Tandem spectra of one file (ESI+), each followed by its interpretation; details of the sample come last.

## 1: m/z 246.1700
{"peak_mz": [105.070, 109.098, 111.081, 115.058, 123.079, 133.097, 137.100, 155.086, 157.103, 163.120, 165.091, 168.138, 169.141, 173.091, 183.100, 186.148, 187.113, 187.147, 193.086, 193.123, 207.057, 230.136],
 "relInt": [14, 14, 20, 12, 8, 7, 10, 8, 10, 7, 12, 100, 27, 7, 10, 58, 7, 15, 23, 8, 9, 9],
 "label": ["C8H9+ loss of C4H15NO4", "", "C7H11O+ loss of C5H13NO3", "", "", "", "", "", "", "", "C10H13O2+ loss of C2H11NO2", "C10H18NO+ loss of C2H6O3", "", "", "", "C10H20NO2+ loss of C2H4O2", "", "", "", "", "", ""]}
Assignment: Composition C12H24NO4+; not identified further. Confidence 0.98. RT 174 s.

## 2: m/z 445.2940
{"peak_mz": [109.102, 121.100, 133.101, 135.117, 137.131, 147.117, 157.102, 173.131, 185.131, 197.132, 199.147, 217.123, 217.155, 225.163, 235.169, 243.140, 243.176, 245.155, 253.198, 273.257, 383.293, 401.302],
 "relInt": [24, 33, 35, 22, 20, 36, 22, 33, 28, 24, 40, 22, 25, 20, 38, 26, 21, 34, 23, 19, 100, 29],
 "label": ["C8H13+", "C9H13+", "C10H13+", "C10H15+", "", "C11H15+", "", "", "", "C15H17+", "", "C14H17O2+", "", "C17H21+", "C15H23O2+", "", "", "", "", "C20H33+ loss of C7H8O5", "C26H39O2+ loss of CH2O3", ""]}
Assignment: Composition C27H41O5+; not identified further. Confidence 0.98. RT 309 s.

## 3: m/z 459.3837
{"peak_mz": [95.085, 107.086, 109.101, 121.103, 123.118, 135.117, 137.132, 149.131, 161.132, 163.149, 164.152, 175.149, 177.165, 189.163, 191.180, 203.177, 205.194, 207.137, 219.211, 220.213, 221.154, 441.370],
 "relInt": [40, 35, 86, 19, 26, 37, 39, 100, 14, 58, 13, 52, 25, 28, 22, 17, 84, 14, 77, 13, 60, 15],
 "label": ["C7H11+", "C8H11+", "C8H13+", "", "C9H15+", "C10H15+", "C10H17+", "C11H17+", "C12H17+", "C12H19+", "", "C13H19+", "C13H21+", "C14H21+", "C14H23+", "", "", "C13H19O2+", "C16H27+", "", "C14H21O2+", ""]}
Assignment: Ion C30H51O3+, likely [M+H]+ of C30H50O3; structure open. Confidence 0.90. RT 501 s.

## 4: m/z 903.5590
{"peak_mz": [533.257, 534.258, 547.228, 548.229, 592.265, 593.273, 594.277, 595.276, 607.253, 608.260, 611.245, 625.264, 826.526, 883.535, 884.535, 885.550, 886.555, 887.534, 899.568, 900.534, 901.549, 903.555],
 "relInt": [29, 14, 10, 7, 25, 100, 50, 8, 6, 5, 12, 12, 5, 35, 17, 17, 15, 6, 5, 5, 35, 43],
 "label": ["C33H33N4O3+", "", "", "", "C35H36N4O5+•", "C35H37N4O5+", "", "", "C35H35N4O6+", "", "", "C35H37N4O7+", "", "", "", "C55H73N4O6+ loss of H2O", "", "C54H71N4O7+ loss of CH4", "", "", "", ""]}
Assignment: Ion C55H75N4O7+, likely [M+H]+ of C55H74N4O7; structure open. Class: Tetrapyrroles and derivatives. Confidence 0.93. RT 561 s.

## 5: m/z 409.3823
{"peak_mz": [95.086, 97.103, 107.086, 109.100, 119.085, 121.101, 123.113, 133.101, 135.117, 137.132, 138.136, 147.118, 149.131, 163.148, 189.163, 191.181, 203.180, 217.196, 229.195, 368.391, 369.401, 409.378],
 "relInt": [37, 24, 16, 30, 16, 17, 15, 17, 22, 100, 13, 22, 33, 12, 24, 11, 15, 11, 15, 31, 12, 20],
 "label": ["C7H11+", "", "C8H11+", "C8H13+", "C9H11+", "C9H13+", "", "C10H13+", "C10H15+", "C10H17+", "", "", "", "C12H19+", "C14H21+", "", "C15H23+", "C16H25+ loss of C14H24", "C17H25+ loss of C13H24", "", "", "precursor"]}
Assignment: Composition C30H49+; not identified further. Confidence 0.96. RT 566 s.

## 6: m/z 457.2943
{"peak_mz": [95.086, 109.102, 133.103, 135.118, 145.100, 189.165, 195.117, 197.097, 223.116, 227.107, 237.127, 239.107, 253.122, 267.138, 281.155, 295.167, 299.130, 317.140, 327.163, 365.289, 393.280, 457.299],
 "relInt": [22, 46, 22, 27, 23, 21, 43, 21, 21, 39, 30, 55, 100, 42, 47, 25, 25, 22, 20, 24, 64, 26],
 "label": ["C7H11+", "C8H13+", "", "", "", "", "C15H15+", "C14H13O+", "", "C15H15O2+", "C17H17O+", "C16H15O2+", "C17H17O2+", "C18H19O2+ loss of C10H22O3", "C19H21O2+ loss of C9H20O3", "", "", "", "", "", "C27H37O2+ loss of CH2O2 + H2O", "precursor"]}
Assignment: Composition C28H41O5+; not identified further. Confidence 0.99. RT 362 s.

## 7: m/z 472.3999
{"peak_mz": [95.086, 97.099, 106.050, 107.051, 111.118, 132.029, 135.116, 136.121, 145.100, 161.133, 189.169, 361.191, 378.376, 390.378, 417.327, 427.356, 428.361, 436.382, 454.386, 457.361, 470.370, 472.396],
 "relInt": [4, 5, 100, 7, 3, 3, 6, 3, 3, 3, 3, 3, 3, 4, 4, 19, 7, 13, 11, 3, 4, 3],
 "label": ["C7H11+", "", "C3H8NO3+", "", "", "", "", "", "", "", "", "", "", "", "", "", "", "", "", "", "", "precursor"]}
Assignment: Composition C27H54NO5+; not identified further. Confidence 0.98. RT 508 s.

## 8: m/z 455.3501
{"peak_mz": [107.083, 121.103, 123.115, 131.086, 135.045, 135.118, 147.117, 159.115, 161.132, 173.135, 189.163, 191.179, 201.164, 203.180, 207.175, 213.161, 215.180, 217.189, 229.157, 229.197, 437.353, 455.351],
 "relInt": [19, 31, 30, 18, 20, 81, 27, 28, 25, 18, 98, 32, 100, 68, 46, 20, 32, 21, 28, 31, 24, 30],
 "label": ["", "", "", "C10H11+", "C8H7O2+", "", "C11H15+", "", "C12H17+", "", "C14H21+", "C14H23+", "C15H21+", "C15H23+", "C14H23O+", "", "C16H23+", "", "", "", "", "precursor"]}
Assignment: Composition C30H47O3+; not identified further. Class: Prenol lipids. Confidence 0.99. RT 420 s.

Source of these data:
Organism or sample type: Atta texana
MS platform: maXis
Run details: extract: dichloromethane-methanol (2:1); material: fungus garden; setting: fungus garden layer C; method: C18 reversed phase LC, maXis Q-TOF, ESI positive
Dataset: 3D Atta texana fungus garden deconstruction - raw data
